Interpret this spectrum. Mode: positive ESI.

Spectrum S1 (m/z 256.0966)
250.9389  5, 238.0863  28 "C15H12NO2+ (H2O lost)", 232.9281  10, 222.9438  2
211.1438  6, 204.9337  4, 176.9386  5, 158.9278  3
150.0632  10, 149.0590  4, 149.0234  100 "C8H5O3+", 108.0807  94 "C7H10N+"
93.0573  2, 91.0543  3 "C7H7+", 84.9599  4
-> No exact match. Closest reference: Ftaxilide, Cc1cccc(C)c1NC(=O)c1ccccc1C(=O)O ([M+H]+ 270.1125), shifted by -14.0157 (-CH2). Likely C15H13NO3, observed as [M+H]+. The link is tentative. tR 2.8 min.

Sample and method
Sample origin: Homo sapiens
Instrument: Q Exactive
Study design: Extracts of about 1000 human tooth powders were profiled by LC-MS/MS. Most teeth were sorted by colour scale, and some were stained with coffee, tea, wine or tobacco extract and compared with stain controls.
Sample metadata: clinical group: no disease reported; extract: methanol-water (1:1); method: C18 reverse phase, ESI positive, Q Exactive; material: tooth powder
Project: phase2 1000 teeth
